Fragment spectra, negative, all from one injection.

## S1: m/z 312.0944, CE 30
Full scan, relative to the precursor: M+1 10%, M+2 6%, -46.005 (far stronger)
[88.0405, 52] [C3H6NO2-]
[89.0463, 35]
[123.8672, 34]
[130.0507, 309] [C5H8NO3- loss of C6H6N4O3]
[150.0420, 215] [C5H4N5O- loss of C6H10O5]
[155.0820, 52] [C7H11N2O2- loss of C4H3N3O4]
[178.0744, 61]
[181.0329, 59]
[231.9479, 48]
[233.0603, 46]
[246.2579, 44]
[266.0888, 999] [C10H12N5O4- loss of CH2O2]
[268.1318, 49]
-> The ion is C11H14N5O6-. RT 1.1 min.

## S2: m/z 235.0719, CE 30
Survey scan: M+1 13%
[72.0090, 75] [C2H2NO2- loss of C9H9NO2]
[80.9651, 66]
[86.0246, 114] [C3H4NO2- loss of C8H7NO2]
[101.9404, 27]
[120.0456, 28]
[131.0373, 52]
[144.0452, 65] [C9H6NO- loss of C2H5NO3]
[145.9303, 27]
[146.0609, 192] [C9H8NO- loss of C2H3NO3]
[148.0401, 999] [C8H6NO2- loss of C3H5NO2]
[173.0717, 366] [C10H9N2O- loss of CH2O3]
[190.0505, 282] [C10H8NO3- loss of CH3NO]
[217.0610, 127] [C11H9N2O3- loss of H2O]
[235.0720, 509] [C11H11N2O4- precursor]
-> Ion C11H11N2O4-, likely [M-H]- of C11H12N2O4; structure open. RT 1.1 min.
Chance of each structure for C11H12N2O4 [M-H]-: Formylkynurenine, NC(CC(=O)c1ccccc1NC=O)C(=O)O: 36%; 3-(3-hydroxy-2-oxo-2,3-dihydro-1H-indol-3-yl)-alanine, NC(CC1(O)C(=O)Nc2ccccc21)C(=O)O: 24%; 2-amino-3-(1-hydroxy-2-oxo-3H-indol-3-yl)propanoic acid, NC(CC1C(=O)N(O)c2ccccc21)C(=O)O: 10%; O=C(O)C1CC2(O)c3ccccc3NC2(O)N1: 9%; O=C(O)C1CC2c3ccccc3N(O)C2(O)N1: 8%; other: 13%

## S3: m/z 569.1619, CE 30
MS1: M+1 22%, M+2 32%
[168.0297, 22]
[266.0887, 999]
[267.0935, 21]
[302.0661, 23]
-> The ion is C20H26ClN10O8-. Another ion of the same compound would help confirm this. RT 1.1 min.

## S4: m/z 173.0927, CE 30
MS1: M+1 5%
[59.0137, 25] [C2H3O2- loss of C5H10N2O]
[73.0407, 94] [C2H5N2O- loss of C5H8O2]
[85.0293, 34] [C4H5O2- loss of C3H8N2O]
[96.0202, 44]
[100.0764, 25] [C5H10NO- loss of C2H3NO2]
[111.0083, 63]
[111.0451, 20]
[111.0815, 34]
[116.0715, 450] [C5H10NO2- loss of C2H3NO]
[128.8779, 60]
[129.1031, 580] [C6H13N2O- loss of CO2]
[130.0077, 80]
[131.0823, 64] [C5H11N2O2- loss of C2H2O]
[173.0930, 999] [C7H13N2O3- precursor]
-> The ion is C7H13N2O3-. Likely class: Carboxylic acids and derivatives. May be an in-source fragment. RT 1.1 min.

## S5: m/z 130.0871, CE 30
[88.0402, 999] [C3H6NO2- loss of C3H6]
[130.0869, 81] [C6H12NO2- precursor]
-> The ion is C6H12NO2-. May be an in-source fragment. RT 1.1 min.

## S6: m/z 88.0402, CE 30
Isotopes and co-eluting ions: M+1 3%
[41.0032, 26] [C2HO- loss of CH5NO]
[43.0189, 215] [C2H3O- loss of CH3NO]
[59.0138, 17] [C2H3O2- loss of CH3N]
[60.9930, 33]
[71.0136, 11] [C3H3O2- loss of NH3]
[88.0402, 999] [C3H6NO2- precursor]
-> The ion is C3H6NO2-. RT 1.1 min.

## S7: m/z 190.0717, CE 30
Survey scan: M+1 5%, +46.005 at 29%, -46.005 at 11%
[58.0298, 64] [C2H4NO- loss of C5H8O4]
[74.0246, 53] [C2H4NO2- loss of C5H8O3]
[89.0243, 40] [C3H5O3- loss of C4H7NO2]
[102.0558, 269] [C4H8NO2- loss of C3H4O3]
[102.9485, 124]
[111.0087, 29]
[128.0350, 40]
[143.8649, 54]
[146.0455, 999] [C5H8NO4- loss of C2H4O]
[146.9383, 51]
[190.0717, 185] [C7H12NO5- precursor]
-> The ion is C7H12NO5-. Likely class: Carboxylic acids and derivatives. RT 1.1 min.

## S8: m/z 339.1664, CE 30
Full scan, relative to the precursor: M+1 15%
[114.0558, 999] [C5H8NO2-]
[127.0508, 51] [C5H7N2O2-]
[153.0668, 62] [C7H9N2O2- loss of C8H14N2O3]
[206.0933, 94] [C10H12N3O2- loss of C5H11NO3]
[224.1037, 678] [C10H14N3O3- loss of C5H9NO2]
[224.1397, 207] [C11H18N3O2- loss of C4H5NO3]
[295.1762, 41] [C14H23N4O3- loss of CO2]
[339.1664, 264] [C15H23N4O5- precursor]
-> The ion is C15H23N4O5-. Likely class: Polypeptides. RT 1.1 min.

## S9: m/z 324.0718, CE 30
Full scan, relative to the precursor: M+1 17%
[59.0138, 249] [C2H3O2-]
[75.0086, 171] [C2H3O3-]
[85.0294, 378] [C4H5O2-]
[89.0244, 85] [C3H5O3-]
[95.0138, 100] [C5H3O2-]
[99.0087, 192] [C4H3O3-]
[103.0036, 84] [C3H3O4-]
[113.0242, 999] [C5H5O3-]
[117.0189, 137] [C4H5O4-]
[129.0194, 110] [C5H5O4- loss of C9H9NO4]
[148.0402, 702] [C8H6NO2- loss of C6H8O6]
[175.0248, 121] [C6H7O6- loss of C8H7NO2]
[266.0895, 160]
[324.0722, 107] [C14H14NO8- precursor]
-> Ion C14H14NO8-, likely [M-H]- of C14H15NO8; structure open. Likely class: Organooxygen compounds. RT 1.1 min.

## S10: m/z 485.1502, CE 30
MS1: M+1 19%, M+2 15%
[57.0346, 94] [C3H5O-]
[59.0137, 90] [C2H3O2-]
[87.0086, 69] [C3H3O3-]
[89.0243, 139] [C3H5O3-]
[99.0450, 76] [C5H7O2-]
[101.0242, 175] [C4H5O3-]
[113.0243, 81] [C5H5O3-]
[119.0347, 85] [C4H7O4-]
[161.0452, 164] [C6H9O5-]
[179.0557, 261] [C6H11O6-]
[323.0969, 120] [C12H19O10- loss of C6H10O5]
[341.1078, 999] [C12H21O11- loss of C6H8O4]
[383.1177, 158] [C14H23O12- loss of C4H6O3]
[485.1488, 99] [C18H29O15- precursor]
-> Ion C18H29O15-, likely [M-H]- of C18H30O15; structure open. RT 1.1 min.

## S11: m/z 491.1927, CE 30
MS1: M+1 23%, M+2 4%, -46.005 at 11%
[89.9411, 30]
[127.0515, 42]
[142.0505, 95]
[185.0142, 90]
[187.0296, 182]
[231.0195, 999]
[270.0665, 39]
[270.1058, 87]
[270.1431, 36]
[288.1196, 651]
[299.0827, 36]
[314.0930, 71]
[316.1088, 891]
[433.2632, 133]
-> Not annotated. RT 1.1 min.

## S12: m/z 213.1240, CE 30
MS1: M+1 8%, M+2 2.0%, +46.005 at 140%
[68.0504, 15] [C4H6N- loss of C6H11NO3]
[80.9650, 19]
[111.0197, 67] [C4H3N2O2- loss of C6H14O]
[113.0355, 18] [C4H5N2O2- loss of C6H12O]
[116.0715, 64] [C5H10NO2- loss of C5H7NO]
[126.0560, 16] [C6H8NO2- loss of C4H9NO]
[137.9943, 28]
[151.0509, 23] [C7H7N2O2- loss of C3H10O]
[167.1183, 14] [C9H15N2O- loss of CH2O2]
[169.0979, 18] [C8H13N2O2- loss of C2H4O]
[169.1344, 181] [C9H17N2O- loss of CO2]
[170.0200, 45]
[181.0000, 98]
[213.1240, 999] [C10H17N2O3- precursor]
-> The ion is C10H17N2O3-. Likely class: Carboxylic acids and derivatives. RT 1.1 min.

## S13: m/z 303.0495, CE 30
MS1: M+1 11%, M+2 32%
[151.0259, 155] [C5H3N4O2- loss of C5H9ClO3]
[235.0720, 40]
[266.0888, 21]
[267.0722, 999] [C10H11N4O5- loss of HCl]
-> Ion C10H12ClN4O5-, likely [M+Cl]- of C10H12N4O5; structure open. RT 1.1 min.
Chance of each structure for C10H12N4O5 [M+Cl]-: O=c1[nH]c(=O)c2ncn(C3CC(O)C(CO)O3)c2[nH]1: 18%; O=c1[nH]c(=O)n(C2CC(O)C(CO)O2)c2nc[nH]c12: 9%; xanthosine, O=c1nc(O)c2c(ncn2C2CC(O)C(CO)O2)[nH]1: 6%; O=c1c2ncn(C3CC(O)C(CO)O3)c2ncn1O: 4%; O=c1[nH]c2ncn(C3CC(O)C(CO)O3)c(=O)c2[nH]1: 4%; other: 59%

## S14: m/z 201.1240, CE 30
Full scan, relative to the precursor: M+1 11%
[72.0453, 14]
[80.9650, 22]
[82.0659, 12]
[86.0248, 11]
[88.0402, 480] [C3H6NO2- loss of C6H11NO]
[115.0874, 20] [C5H11N2O- loss of C4H6O2]
[129.1026, 13]
[130.0871, 28] [C6H12NO2- loss of C3H5NO]
[136.0069, 14]
[137.0100, 14]
[157.1344, 192] [C8H17N2O- loss of CO2]
[201.1242, 999] [C9H17N2O3- precursor]
-> The ion is C9H17N2O3-. Likely class: Carboxylic acids and derivatives. RT 1.1 min.

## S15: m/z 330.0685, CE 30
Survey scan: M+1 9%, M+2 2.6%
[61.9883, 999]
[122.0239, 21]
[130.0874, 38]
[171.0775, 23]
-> The ion is best explained as C10H12N5O8-. RT 1.1 min.

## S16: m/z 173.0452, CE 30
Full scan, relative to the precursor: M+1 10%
[59.0138, 557] [C2H3O2- loss of C5H6O3]
[67.0552, 502] [C5H7- loss of C2H2O5]
[111.0089, 111] [C5H3O3- loss of C2H6O2]
[111.0449, 811] [C6H7O2- loss of CH2O3]
[111.0818, 56]
[113.0241, 307] [C5H5O3- loss of C2H4O2]
[116.0717, 85]
[128.8779, 749]
[129.0555, 999] [C6H9O3- loss of CO2]
[129.1029, 171]
[131.0826, 147]
[137.0240, 151] [C7H5O3- loss of 2 H2O]
[155.0345, 618] [C7H7O4- loss of H2O]
[173.0450, 580] [C7H9O5- precursor]
-> The ion is C7H9O5-. RT 1.1 min.

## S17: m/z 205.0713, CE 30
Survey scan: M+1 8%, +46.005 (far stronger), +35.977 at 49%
[46.9960, 232]
[59.0138, 337] [C2H3O2- loss of C6H10O4]
[80.9651, 365]
[115.0396, 321] [C5H7O3- loss of C3H6O3]
[125.0245, 155] [C6H5O3- loss of C2H8O3]
[125.0603, 162] [C7H9O2- loss of CH4O4]
[127.0399, 152] [C6H7O3- loss of C2H6O3]
[143.0712, 198] [C7H11O3- loss of CH2O3]
[145.0500, 999] [C6H9O4- loss of C2H4O2]
[148.0438, 129]
[157.0620, 292]
[169.0502, 327] [C8H9O4- loss of 2 H2O]
[187.0609, 383] [C8H11O5- loss of H2O]
[205.0700, 837] [C8H13O6- precursor]
-> The ion is C8H13O6-. RT 1.2 min.

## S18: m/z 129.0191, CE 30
[44.9982, 130] [CHO2- loss of C4H4O2]
[57.0345, 32]
[59.0137, 55] [C2H3O2- loss of C3H2O2]
[69.0354, 21]
[73.0294, 65] [C3H5O2- loss of C2O2]
[85.0293, 999] [C4H5O2- loss of CO2]
[85.0658, 34]
[86.9959, 21]
[88.0402, 448]
[101.0242, 97] [C4H5O3- loss of CO]
[129.0192, 512] [C5H5O4- precursor]
-> Ion C5H5O4-, likely [M-H]- of C5H6O4; structure open. RT 1.2 min.
Chance of each structure for C5H6O4 [M-H]-: Citraconic acid, CC(=CC(=O)O)C(=O)O: 32%; 2-methyl-3,4-dioxobutanoic acid, CC(C(=O)O)C(=O)C=O: 7%; O=C1CCC(C(=O)O)O1: 4%; 2,5-dioxopentanoic acid, O=CCCC(=O)C(=O)O: 4%; other: 53%

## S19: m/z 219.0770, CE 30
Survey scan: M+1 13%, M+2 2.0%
[132.0446, 24]
[146.0483, 23]
[157.0767, 999] [C10H9N2- loss of CH2O3]
[175.0874, 68] [C10H11N2O- loss of CO2]
[201.0662, 55] [C11H9N2O2- loss of H2O]
[219.0772, 188] [C11H11N2O3- precursor]
-> The ion is C11H11N2O3-. RT 1.2 min.

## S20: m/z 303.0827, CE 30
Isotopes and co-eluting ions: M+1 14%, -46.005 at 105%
[124.0405, 93] [C6H6NO2- loss of C5H9NO6]
[125.0355, 228] [C5H5N2O2- loss of C6H10O6]
[128.0349, 25]
[142.0511, 24]
[151.0261, 83]
[167.0453, 218] [C7H7N2O3- loss of C4H8O5]
[214.0721, 47] [C9H12NO5- loss of C2H3NO3]
[229.9723, 44]
[257.0429, 25]
[257.0775, 999] [C10H13N2O6- loss of CH2O2]
[257.1126, 32]
[258.0805, 37]
[267.0723, 554]
-> The ion is C11H15N2O8-. Likely class: Pyrimidine nucleosides. RT 1.2 min.

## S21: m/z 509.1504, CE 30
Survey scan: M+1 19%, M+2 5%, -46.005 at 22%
[59.0137, 301] [C2H3O2-]
[71.0137, 318] [C3H3O2-]
[89.0243, 999] [C3H5O3-]
[101.0239, 498] [C4H5O3-]
[113.0242, 229] [C5H5O3-]
[119.0348, 648] [C4H7O4-]
[125.0245, 241] [C6H5O3-]
[131.0347, 114] [C5H7O4-]
[143.0348, 194] [C6H7O4-]
[161.0453, 197] [C6H9O5-]
[179.0558, 252] [C6H11O6-]
[221.0665, 315] [C8H13O7-]
[263.0768, 162] [C10H15O8-]
[323.0966, 316]
-> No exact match. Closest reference: 2-(4-Hydroxy-3-methoxyphenoxy)-6-[(3,4,5-trihydroxyoxan-2-yl)oxymethyl]oxane-3,4,5-triol, COc1cc(OC2OC(COC3OCC(O)C(O)C3O)C(O)C(O)C2O)ccc1O ([M+HCOO]- 479.1406), shifted by +30.0106 (+CH2O). So [M+HCOO]- of C19H28O13. The scaffold is a hypothesis. RT 1.2 min.

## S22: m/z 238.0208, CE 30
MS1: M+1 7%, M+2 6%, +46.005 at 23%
[58.9960, 235] [C2H3S- loss of C5H9NO4S]
[80.9651, 21]
[102.9860, 21]
[120.0122, 999] [C3H6NO2S- loss of C4H6O2S]
[163.8876, 21]
[180.0680, 22]
-> Ion C7H12NO4S2-, likely [M-H]- of C7H13NO4S2; structure open. Likely class: Carboxylic acids and derivatives. RT 1.2 min.
Chance of each structure for C7H13NO4S2 [M-H]-: CSC(CC(=O)O)SCC(N)C(=O)O (in silico): 13%; NC(CSCSCCC(=O)O)C(=O)O (in silico): 6%; COC(=O)CCSSCC(N)C(=O)O (in silico): 3%; other: 78%

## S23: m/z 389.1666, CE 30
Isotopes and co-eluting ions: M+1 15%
[68.9595, 37]
[74.0248, 41] [C2H4NO2-]
[96.0089, 46] [C4H2NO2-]
[96.9601, 71]
[110.0246, 38]
[111.0081, 56] [C5H3O3-]
[154.0148, 49] [C6H4NO4-]
[253.0832, 79] [C11H13N2O5- loss of C4H12N2O3]
[266.1143, 283] [C12H16N3O4- loss of C3H9NO4]
[310.1042, 999] [C13H16N3O6- loss of C2H9NO2]
[327.1284, 59]
[354.1313, 274]
[359.7103, 36]
[371.1562, 137] [C15H23N4O7- loss of H2O]
-> Ion C15H25N4O8-, likely [M-H]- of C15H26N4O8; structure open. Likely class: Polypeptides. RT 1.2 min.

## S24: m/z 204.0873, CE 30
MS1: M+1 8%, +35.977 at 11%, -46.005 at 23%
[71.0136, 244] [C3H3O2- loss of C5H11NO3]
[80.9654, 82]
[88.0402, 722] [C3H6NO2- loss of C5H8O3]
[102.0555, 45] [C4H8NO2- loss of C4H6O3]
[128.0511, 41]
[132.0664, 999] [C5H10NO3- loss of C3H4O2]
[159.9705, 42]
[204.0869, 402] [C8H14NO5- precursor]
-> The ion is C8H14NO5-. RT 1.2 min.

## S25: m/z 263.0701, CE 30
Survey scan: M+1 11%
[110.0243, 181] [C5H4NO2- loss of C4H11NO3S]
[111.0199, 101] [C4H3N2O2- loss of C5H12O3S]
[113.0353, 127] [C4H5N2O2- loss of C5H10O3S]
[116.0170, 153] [C4H6NOS- loss of C5H9NO4]
[148.0435, 849] [C5H10NO2S- loss of C4H5NO3]
[153.0669, 129] [C7H9N2O2- loss of C2H6O3S]
[159.0595, 926] [C6H11N2OS- loss of C3H4O4]
[174.0604, 128]
[174.8785, 158]
[183.0596, 118] [C8H11N2OS- loss of CH4O4]
[201.0700, 464] [C8H13N2O2S- loss of CH2O3]
[217.9868, 156]
[228.0331, 560] [C9H10NO4S- loss of H2O + NH3]
[245.0599, 999] [C9H13N2O4S- loss of H2O]
-> Ion C9H15N2O5S-, likely [M-H]- of C9H16N2O5S; structure open. Likely class: Carboxylic acids and derivatives. RT 1.2 min.
Chance of each structure for C9H16N2O5S [M-H]-: Asp-Met, CSCCC(NC(=O)C(N)CC(=O)O)C(=O)O: 48%; other: 52%

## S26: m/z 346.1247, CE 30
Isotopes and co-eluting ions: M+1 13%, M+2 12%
[96.0090, 32]
[113.0354, 47] [C4H5N2O2-]
[115.0510, 362] [C4H7N2O2-]
[124.0403, 85] [C6H6NO2-]
[131.0459, 98] [C4H7N2O3-]
[159.0772, 82] [C6H11N2O3- loss of C7H9NO5]
[168.0298, 999] [C7H6NO4- loss of C6H14N2O4]
[196.0611, 150] [C9H10NO4- loss of C4H10N2O4]
[214.0714, 37]
[284.0887, 59] [C11H14N3O6- loss of C2H6O2]
[308.9733, 107]
[309.9758, 71]
[310.9700, 112]
[328.1124, 33]
-> Ion C13H20N3O8-, likely [M-H]- of C13H21N3O8; structure open. RT 1.2 min.
Chance of each structure for C13H21N3O8 [M-H]-: CC(=O)NC(C(=O)NC(CC(=O)O)C(=O)NC(C)C(=O)O)C(C)O (in silico): 20%; other: 80%

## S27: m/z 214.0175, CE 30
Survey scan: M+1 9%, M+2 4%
[80.9650, 999] [HO3S- loss of C8H7NO]
[186.8972, 37]
[214.0176, 116] [C8H8NO4S- precursor]
-> Ion C8H8NO4S-, likely [M-H]- of C8H9NO4S; structure open. RT 1.2 min.

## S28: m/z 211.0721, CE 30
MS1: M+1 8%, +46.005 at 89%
[80.9652, 181]
[149.0720, 62] [C8H9N2O- loss of CH2O3]
[152.0145, 72]
[157.9988, 43]
[167.0821, 999] [C8H11N2O2- loss of CO2]
[211.0721, 986] [C9H11N2O4- precursor]
-> Ion C9H11N2O4-, likely [M-H]- of C9H12N2O4; structure open. RT 1.3 min.

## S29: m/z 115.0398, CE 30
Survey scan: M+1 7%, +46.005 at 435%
[59.0138, 172] [C2H3O2- loss of C3H4O]
[71.0138, 147] [C3H3O2- loss of C2H4O]
[71.0503, 265] [C4H7O- loss of CO2]
[72.0453, 87]
[74.0247, 84]
[115.0398, 999] [C5H7O3- precursor]
-> The ion is C5H7O3-. RT 1.3 min.

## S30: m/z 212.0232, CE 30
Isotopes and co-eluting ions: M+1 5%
[80.9651, 999] [HO3S- loss of C5H9NO3]
[129.8674, 89]
[140.8969, 92]
[152.0140, 331]
[165.0227, 207]
[197.9973, 66]
[212.0237, 957] [C5H10NO6S- precursor]
-> Ion C5H10NO6S-, likely [M-H]- of C5H11NO6S; structure open. RT 1.4 min.

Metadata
Organism: Mus musculus
Acquired on: Thermo Orbitrap Exploris 120
Treatment: sodium fluoride (gavage)
Material: ileal contents
Extract: 80% methanol-water
Time: 8 weeks
Strain: C57BL/6J
Dose: 24 mg/kg
Study: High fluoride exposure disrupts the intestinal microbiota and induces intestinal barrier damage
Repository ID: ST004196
